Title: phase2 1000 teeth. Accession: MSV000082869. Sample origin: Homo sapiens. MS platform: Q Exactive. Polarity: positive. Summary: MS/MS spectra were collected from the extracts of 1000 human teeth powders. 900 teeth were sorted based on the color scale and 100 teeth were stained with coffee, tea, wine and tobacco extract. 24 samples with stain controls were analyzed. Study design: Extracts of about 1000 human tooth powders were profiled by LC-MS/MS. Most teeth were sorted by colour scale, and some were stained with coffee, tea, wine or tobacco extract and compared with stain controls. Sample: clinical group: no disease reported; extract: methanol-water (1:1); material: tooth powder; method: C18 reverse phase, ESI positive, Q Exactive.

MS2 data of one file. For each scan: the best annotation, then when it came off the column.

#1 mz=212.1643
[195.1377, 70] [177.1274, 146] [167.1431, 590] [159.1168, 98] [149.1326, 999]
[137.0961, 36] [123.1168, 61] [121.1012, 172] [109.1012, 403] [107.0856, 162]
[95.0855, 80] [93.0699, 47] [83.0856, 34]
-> The ion is C12H22NO2+. Estimated probability 1.00. Retention 179 s.
Peak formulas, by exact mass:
  93.0699 C7H9+
  95.0855 C7H11+
  107.0856 C8H11+
  109.1012 C8H13+
  121.1012 C9H13+
  123.1168 C9H15+
  149.1326 C11H17+
  159.1168 C12H15+
  167.1431 C11H19O+
  177.1274 C12H17O+
  195.1377 C12H19O2+

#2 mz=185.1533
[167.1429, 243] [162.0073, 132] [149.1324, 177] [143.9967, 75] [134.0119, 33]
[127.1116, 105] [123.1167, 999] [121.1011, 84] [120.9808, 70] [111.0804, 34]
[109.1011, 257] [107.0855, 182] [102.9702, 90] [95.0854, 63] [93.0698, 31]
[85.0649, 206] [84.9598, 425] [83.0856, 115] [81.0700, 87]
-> Ion C11H21O2+, likely [M+H]+ of C11H20O2; structure open. Estimated probability 0.94. Retention 203 s.
Ranked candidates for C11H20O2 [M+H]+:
  undecane-2,9-dione, CCC(=O)CCCCCCC(C)=O: 10%
  CCC(=O)C1(C)CC(O)CC1(C)C: 4%
  something else: 86%
Peak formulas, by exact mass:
  81.0700 C6H9+
  83.0856 C6H11+
  85.0649 C5H9O+
  95.0854 C7H11+
  107.0855 C8H11+
  109.1011 C8H13+
  121.1011 C9H13+
  123.1167 C9H15+
  127.1116 C8H15O+
  149.1324 C11H17+
  167.1429 C11H19O+

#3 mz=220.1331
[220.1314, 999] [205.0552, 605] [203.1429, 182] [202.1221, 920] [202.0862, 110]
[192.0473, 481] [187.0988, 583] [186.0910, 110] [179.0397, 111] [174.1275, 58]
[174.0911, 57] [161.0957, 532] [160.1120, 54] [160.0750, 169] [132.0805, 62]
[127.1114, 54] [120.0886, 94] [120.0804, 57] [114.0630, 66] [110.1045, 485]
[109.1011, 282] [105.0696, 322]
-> The ion is C13H18NO2+. Estimated probability 0.94. Retention 185 s.
Peak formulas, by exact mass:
  105.0696 C8H9+
  109.1011 C8H13+
  120.0804 C8H10N+
  127.1114 C8H15O+
  132.0805 C9H10N+
  160.0750 C10H10NO+
  160.1120 C11H14N+
  161.0957 C11H13O+
  174.0911 C11H12NO+
  174.1275 C12H16N+
  186.0910 C12H12NO+
  187.0988 C12H13NO+•
  202.1221 C13H16NO+
  220.1314 C13H18NO2+ (precursor)

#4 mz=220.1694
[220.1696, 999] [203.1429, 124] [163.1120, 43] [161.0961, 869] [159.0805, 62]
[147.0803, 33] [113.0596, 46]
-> The ion is C14H22NO+. Estimated probability 1.00. Retention 167 s.
Peak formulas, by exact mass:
  161.0961 C11H13O+
  163.1120 C11H15O+
  203.1429 C14H19O+
  220.1696 C14H22NO+ (precursor)

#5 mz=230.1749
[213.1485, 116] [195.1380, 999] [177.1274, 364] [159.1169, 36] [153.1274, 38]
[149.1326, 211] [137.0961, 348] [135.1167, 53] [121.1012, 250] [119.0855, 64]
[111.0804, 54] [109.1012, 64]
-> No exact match. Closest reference: 2-((1S)-1-Hydroxypentyl)-4-methoxy-2,3-dihydropyran-6-one, CCCCC(O)C1CC(OC)=CC(=O)O1 ([M+NH4]+ 232.1543), shifted by -1.9793 (+CH2 -O). (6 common, 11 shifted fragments) Likely C12H20O3, observed as [M+NH4]+. Treat the relationship as a lead only. Retention 188 s.
Peak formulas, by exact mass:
  109.1012 C8H13+
  111.0804 C7H11O+
  119.0855 C9H11+
  121.1012 C9H13+
  135.1167 C10H15+
  137.0961 C9H13O+
  149.1326 C11H17+
  153.1274 C10H17O+
  177.1274 C12H17O+
  195.1380 C12H19O2+
  213.1485 C12H21O3+

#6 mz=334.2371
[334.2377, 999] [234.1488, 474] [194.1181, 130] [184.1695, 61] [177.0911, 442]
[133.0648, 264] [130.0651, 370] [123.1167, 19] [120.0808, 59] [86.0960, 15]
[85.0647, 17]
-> Ion C20H32NO3+, likely [M+H]+ of C20H31NO3; structure open. Likely class: Benzene and substituted derivatives. Estimated probability 0.88. Retention 176 s.
Peak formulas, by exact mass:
  120.0808 C8H10N+
  123.1167 C9H15+
  130.0651 C9H8N+
  133.0648 C9H9O+
  177.0911 C11H13O2+
  184.1695 C11H22NO+
  194.1181 C11H16NO2+
  234.1488 C14H20NO2+
  334.2377 C20H32NO3+ (precursor)

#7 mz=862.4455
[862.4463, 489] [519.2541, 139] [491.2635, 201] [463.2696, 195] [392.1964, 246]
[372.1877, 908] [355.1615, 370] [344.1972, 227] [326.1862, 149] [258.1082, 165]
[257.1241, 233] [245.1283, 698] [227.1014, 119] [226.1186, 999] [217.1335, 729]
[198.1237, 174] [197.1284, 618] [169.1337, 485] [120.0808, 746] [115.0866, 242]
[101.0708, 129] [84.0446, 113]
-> Ion C43H60N9O10+, likely [M+H]+ of C43H59N9O10; structure open. Estimated probability 0.94. Retention 152 s.
Ranked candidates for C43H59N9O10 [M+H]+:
  CC(C)C(N)C(=O)N1CCCC1C(=O)NC(Cc1ccccc1)C(=O)NC(Cc1ccccc1)C(=O)N1CCCC1C(=O)NC(CCC(N)=O)C(=O)NC(CCC(N)=O)C(=O)O (in silico): 21%
  something else: 79%
Peak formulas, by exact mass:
  84.0446 C4H6NO+
  101.0708 C4H9N2O+
  115.0866 C5H11N2O+
  120.0808 C8H10N+
  169.1337 C9H17N2O+
  197.1284 C10H17N2O2+
  198.1237 C9H16N3O2+
  217.1335 C13H17N2O+
  226.1186 C10H16N3O3+
  245.1283 C14H17N2O2+
  258.1082 C10H16N3O5+
  326.1862 C19H24N3O2+
  344.1972 C19H26N3O3+
  392.1964 C23H26N3O3+
  862.4463 C43H60N9O10+ (precursor)

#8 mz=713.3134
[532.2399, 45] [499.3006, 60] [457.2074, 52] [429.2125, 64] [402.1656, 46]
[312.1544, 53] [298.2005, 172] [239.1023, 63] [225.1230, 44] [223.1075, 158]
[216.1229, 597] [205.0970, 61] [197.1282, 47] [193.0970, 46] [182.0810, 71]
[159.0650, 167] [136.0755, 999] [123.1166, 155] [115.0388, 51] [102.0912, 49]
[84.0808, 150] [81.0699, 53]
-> Ion C34H45N6O11+, likely [M+H]+ of C34H44N6O11; structure open. Likely class: Polypeptides. Estimated probability 0.90. Retention 145 s.
Ranked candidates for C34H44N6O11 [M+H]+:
  CC(C)CC(NC(=O)C1CCC(=O)N1)C(=O)NC(CO)C(=O)NC(Cc1ccc(O)cc1)C(=O)NCC(=O)NC(Cc1ccc(O)cc1)C(=O)O (in silico): 14%
  CCC(C)C(NC(=O)C1CCC(=O)N1)C(=O)NC(CO)C(=O)NC(Cc1ccc(O)cc1)C(=O)NCC(=O)NC(Cc1ccc(O)cc1)C(=O)O (in silico): 4%
  something else: 82%
Peak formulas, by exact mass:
  81.0699 C6H9+
  84.0808 C5H10N+
  102.0912 C5H12NO+
  115.0388 C5H7O3+
  123.1166 C9H15+
  136.0755 C8H10NO+
  159.0650 C7H11O4+
  182.0810 C9H12NO3+
  193.0970 C10H13N2O2+
  197.1282 C10H17N2O2+
  205.0970 C11H13N2O2+
  216.1229 C10H18NO4+
  223.1075 C11H15N2O3+
  225.1230 C11H17N2O3+
  239.1023 C11H15N2O4+
  298.2005 C16H28NO4+
  312.1544 C14H22N3O5+
  402.1656 C20H24N3O6+
  532.2399 C25H34N5O8+

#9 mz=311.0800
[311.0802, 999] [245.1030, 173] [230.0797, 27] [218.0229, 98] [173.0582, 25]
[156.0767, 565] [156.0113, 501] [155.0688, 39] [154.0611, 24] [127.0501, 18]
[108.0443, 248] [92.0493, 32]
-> [M+H]+ of Sulfadimethoxine (C12H14N4O4S); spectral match. COc1cc(NS(=O)(=O)c2ccc(N)cc2)nc(OC)n1 No standard was run, so an isomer is possible. Belongs to Benzenoids / Benzene and substituted derivatives. Retention 173 s.
Peak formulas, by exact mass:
  92.0493 C6H6N+ (piece *c1ccc(N)cc1)
  108.0443 C6H6NO+
  127.0501 C5H7N2O2+
  154.0611 C6H8N3O2+ (piece *Nc1cc(OC)nc(OC)n1)
  156.0113 C6H6NO2S+ (piece *S(=O)(=O)c1ccc(N)cc1)
  156.0767 C6H10N3O2+ (piece *Nc1cc(OC)nc(OC)n1)
  218.0229 C6H8N3O4S+ (piece *S(=O)(=O)Nc1cc(OC)nc(OC)n1)
  245.1030 C12H13N4O2+
  311.0802 C12H15N4O4S+ (precursor)

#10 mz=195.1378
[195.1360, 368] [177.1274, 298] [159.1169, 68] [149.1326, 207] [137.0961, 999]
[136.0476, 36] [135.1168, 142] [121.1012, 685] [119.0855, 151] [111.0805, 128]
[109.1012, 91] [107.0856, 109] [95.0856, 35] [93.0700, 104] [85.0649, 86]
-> The ion is C12H19O2+. Estimated probability 1.00. Retention 188 s.
Peak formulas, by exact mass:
  85.0649 C5H9O+
  93.0700 C7H9+
  107.0856 C8H11+
  109.1012 C8H13+
  111.0805 C7H11O+
  119.0855 C9H11+
  121.1012 C9H13+
  135.1168 C10H15+
  137.0961 C9H13O+
  149.1326 C11H17+
  159.1169 C12H15+
  177.1274 C12H17O+
  195.1360 C12H19O2+ (precursor)

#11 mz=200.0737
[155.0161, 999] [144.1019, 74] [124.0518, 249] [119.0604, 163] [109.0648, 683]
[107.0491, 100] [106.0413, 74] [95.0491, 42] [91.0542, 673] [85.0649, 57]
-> The ion is C9H14NO2S+. Likely class: Benzene and substituted derivatives. Estimated probability 1.00. Retention 199 s.
Peak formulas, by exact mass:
  85.0649 C5H9O+
  91.0542 C7H7+
  95.0491 C6H7O+
  107.0491 C7H7O+
  109.0648 C7H9O+
  124.0518 C7H8O2+•
  155.0161 C7H7O2S+

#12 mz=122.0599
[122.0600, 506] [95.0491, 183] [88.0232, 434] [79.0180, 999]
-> The ion is C7H8NO+. Estimated probability 1.00. Retention 169 s.
Peak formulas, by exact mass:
  79.0180 C5H3O+
  95.0491 C6H7O+
  122.0600 C7H8NO+ (precursor)

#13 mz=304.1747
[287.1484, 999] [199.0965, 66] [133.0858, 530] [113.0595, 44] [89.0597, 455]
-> The ion is C14H26NO6+. Estimated probability 0.98. Retention 194 s.
Peak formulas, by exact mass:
  89.0597 C4H9O2+
  113.0595 C6H9O2+
  133.0858 C6H13O3+
  199.0965 C10H15O4+
  287.1484 C14H23O6+

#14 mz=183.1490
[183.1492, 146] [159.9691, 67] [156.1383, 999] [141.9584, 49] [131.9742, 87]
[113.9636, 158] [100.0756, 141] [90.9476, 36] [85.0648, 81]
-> Ion C10H19N2O+, likely [M+H]+ of C10H18N2O; structure open. Estimated probability 0.94. Retention 162 s.
Peak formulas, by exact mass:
  85.0648 C5H9O+
  100.0756 C5H10NO+
  156.1383 C9H18NO+
  183.1492 C10H19N2O+ (precursor)

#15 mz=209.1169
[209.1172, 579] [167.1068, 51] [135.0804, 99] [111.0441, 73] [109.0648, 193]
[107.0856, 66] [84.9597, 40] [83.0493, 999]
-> The ion is C12H17O3+. Estimated probability 0.99. Retention 183 s.
Peak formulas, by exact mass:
  83.0493 C5H7O+
  107.0856 C8H11+
  109.0648 C7H9O+
  111.0441 C6H7O2+
  135.0804 C9H11O+
  167.1068 C10H15O2+
  209.1172 C12H17O3+ (precursor)

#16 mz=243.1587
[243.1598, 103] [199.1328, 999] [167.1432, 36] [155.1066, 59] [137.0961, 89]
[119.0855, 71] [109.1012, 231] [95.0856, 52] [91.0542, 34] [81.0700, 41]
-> The ion is C13H23O4+. Estimated probability 0.98. Retention 177 s.
Peak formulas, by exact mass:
  81.0700 C6H9+
  95.0856 C7H11+
  109.1012 C8H13+
  119.0855 C9H11+
  137.0961 C9H13O+
  155.1066 C9H15O2+
  199.1328 C11H19O3+
  243.1598 C13H23O4+ (precursor)

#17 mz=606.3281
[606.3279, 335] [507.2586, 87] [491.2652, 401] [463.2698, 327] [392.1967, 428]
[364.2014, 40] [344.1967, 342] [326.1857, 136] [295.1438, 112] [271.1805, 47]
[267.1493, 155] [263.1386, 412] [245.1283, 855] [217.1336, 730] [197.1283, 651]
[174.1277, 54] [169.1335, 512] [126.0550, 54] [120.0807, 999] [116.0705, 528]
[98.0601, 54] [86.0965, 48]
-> Ion C33H44N5O6+, likely [M+H]+ of C33H43N5O6; structure open. Likely class: Polypeptides. Estimated probability 1.00. Retention 172 s.
Ranked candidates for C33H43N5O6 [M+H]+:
  CC(C)C(N)C(=O)N1CCCC1C(=O)NC(Cc1ccccc1)C(=O)NC(Cc1ccccc1)C(=O)N1CCCC1C(=O)O (in silico): 22%
  something else: 78%
Peak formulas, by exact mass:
  86.0965 C5H12N+
  98.0601 C5H8NO+
  116.0705 C5H10NO2+
  120.0807 C8H10N+
  126.0550 C6H8NO2+
  169.1335 C9H17N2O+
  174.1277 C12H16N+
  197.1283 C10H17N2O2+
  217.1336 C13H17N2O+
  245.1283 C14H17N2O2+
  263.1386 C14H19N2O3+
  267.1493 C17H19N2O+
  271.1805 C17H23N2O+
  295.1438 C18H19N2O2+
  326.1857 C19H24N3O2+
  344.1967 C19H26N3O3+
  392.1967 C23H26N3O3+
  463.2698 C27H35N4O3+
  491.2652 C28H35N4O4+
  507.2586 C28H35N4O5+
  606.3279 C33H44N5O6+ (precursor)

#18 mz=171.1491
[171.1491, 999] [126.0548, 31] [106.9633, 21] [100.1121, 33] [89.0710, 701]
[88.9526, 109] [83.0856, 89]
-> Ion C9H19N2O+, likely [M+H]+ of C9H18N2O; structure open. Estimated probability 0.93. Retention 159 s.
Ranked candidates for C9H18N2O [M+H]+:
  2-amino-N-cyclohexylpropanamide, CC(N)C(=O)NC1CCCCC1: 8%
  2-(methylamino)-N-(1-methylcyclopentyl)acetamide, CNCC(=O)NC1(C)CCCC1: 4%
  1-Cyclohexyl-3-ethylurea, CCNC(=O)NC1CCCCC1: 4%
  something else: 84%
Peak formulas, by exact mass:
  83.0856 C6H11+
  89.0710 C3H9N2O+
  100.1121 C6H14N+
  171.1491 C9H19N2O+ (precursor)

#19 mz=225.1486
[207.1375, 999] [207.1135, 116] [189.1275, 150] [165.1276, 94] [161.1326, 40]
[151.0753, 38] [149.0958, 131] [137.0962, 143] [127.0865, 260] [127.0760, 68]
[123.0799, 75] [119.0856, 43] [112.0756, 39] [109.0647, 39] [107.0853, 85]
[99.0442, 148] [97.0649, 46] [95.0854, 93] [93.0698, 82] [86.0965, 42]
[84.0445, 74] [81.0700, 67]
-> Ion C13H21O3+, likely [M+H]+ of C13H20O3; structure open. Estimated probability 0.87. Retention 156 s.
Peak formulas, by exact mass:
  81.0700 C6H9+
  93.0698 C7H9+
  95.0854 C7H11+
  97.0649 C6H9O+
  99.0442 C5H7O2+
  107.0853 C8H11+
  119.0856 C9H11+
  123.0799 C8H11O+
  127.0760 C7H11O2+
  137.0962 C9H13O+
  149.0958 C10H13O+
  161.1326 C12H17+
  165.1276 C11H17O+
  189.1275 C13H17O+
  207.1375 C13H19O2+

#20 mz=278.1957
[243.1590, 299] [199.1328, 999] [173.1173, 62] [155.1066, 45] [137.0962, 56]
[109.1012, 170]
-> The ion is C13H28NO5+. Likely class: Fatty Acyls. Estimated probability 1.00. Retention 177 s.
Peak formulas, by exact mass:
  109.1012 C8H13+
  137.0962 C9H13O+
  173.1173 C9H17O3+
  199.1328 C11H19O3+
  243.1590 C13H23O4+

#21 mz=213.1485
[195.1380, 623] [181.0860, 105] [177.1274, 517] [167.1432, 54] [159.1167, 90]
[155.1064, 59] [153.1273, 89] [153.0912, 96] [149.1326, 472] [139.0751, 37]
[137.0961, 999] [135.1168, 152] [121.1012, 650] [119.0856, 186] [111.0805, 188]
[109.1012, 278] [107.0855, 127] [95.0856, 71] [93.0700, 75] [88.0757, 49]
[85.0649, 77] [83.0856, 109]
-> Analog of Loliolide (CC1(C)CC(O)CC2(C)OC(=O)C=C12); mass difference +16.0313, +CH4. 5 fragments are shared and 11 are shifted. Ion C12H21O3+, neutral C12H20O3. Treat the relationship as a lead only. Retention 189 s.
Peak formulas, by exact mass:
  93.0700 C7H9+
  95.0856 C7H11+
  107.0855 C8H11+
  109.1012 C8H13+
  111.0805 C7H11O+
  119.0856 C9H11+
  121.1012 C9H13+
  135.1168 C10H15+
  137.0961 C9H13O+
  139.0751 C8H11O2+
  149.1326 C11H17+
  153.0912 C9H13O2+
  153.1273 C10H17O+
  159.1167 C12H15+
  167.1432 C11H19O+
  177.1274 C12H17O+
  195.1380 C12H19O2+

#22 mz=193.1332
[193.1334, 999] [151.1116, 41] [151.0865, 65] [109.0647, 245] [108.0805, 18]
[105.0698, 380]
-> Ion C11H17N2O+, likely [M+H]+ of C11H16N2O; structure open. Estimated probability 0.97. Retention 148 s.
Peak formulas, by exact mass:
  105.0698 C8H9+
  108.0805 C7H10N+
  109.0647 C7H9O+
  151.0865 C8H11N2O+
  151.1116 C10H15O+
  193.1334 C11H17N2O+ (precursor)

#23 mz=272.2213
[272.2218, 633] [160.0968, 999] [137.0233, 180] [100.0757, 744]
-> Ion C15H30NO3+, likely [M+H]+ of C15H29NO3; structure open. Estimated probability 0.96. Retention 202 s.
Peak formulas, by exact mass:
  100.0757 C5H10NO+
  160.0968 C7H14NO3+
  272.2218 C15H30NO3+ (precursor)

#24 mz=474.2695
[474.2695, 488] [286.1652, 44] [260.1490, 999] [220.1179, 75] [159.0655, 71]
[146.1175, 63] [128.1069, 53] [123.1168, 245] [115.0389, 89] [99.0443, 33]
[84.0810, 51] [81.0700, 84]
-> Ion C23H40NO9+, likely [M+H]+ of C23H39NO9; structure open. Likely class: Carboxylic acids and derivatives. Estimated probability 0.94. Retention 161 s.
Ranked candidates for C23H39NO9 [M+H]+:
  COC(=O)CCC(=O)OCCOCCN1C(C)(C)CC(OC(=O)CCC(=O)OC)CC1(C)C (in silico): 22%
  something else: 78%
Peak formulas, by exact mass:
  81.0700 C6H9+
  84.0810 C5H10N+
  115.0389 C5H7O3+
  123.1168 C9H15+
  128.1069 C7H14NO+
  146.1175 C7H16NO2+
  159.0655 C7H11O4+
  220.1179 C9H18NO5+
  260.1490 C12H22NO5+
  286.1652 C14H24NO5+
  474.2695 C23H40NO9+ (precursor)

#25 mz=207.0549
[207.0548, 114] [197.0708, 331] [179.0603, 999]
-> C13H8N2O2, seen as [M+H-H2O]+; assigned to phenazine-1-carboxylic acid, O=C(O)c1cccc2nc3ccccc3nc12. Estimated probability 0.96. Retention 201 s.
Ranked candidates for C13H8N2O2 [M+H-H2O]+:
  phenazine-1-carboxylic acid, O=C(O)c1cccc2nc3ccccc3nc12: 96%
  something else: 4%
Peak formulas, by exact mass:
  179.0603 C12H7N2+
  207.0548 C13H7N2O+ (precursor)
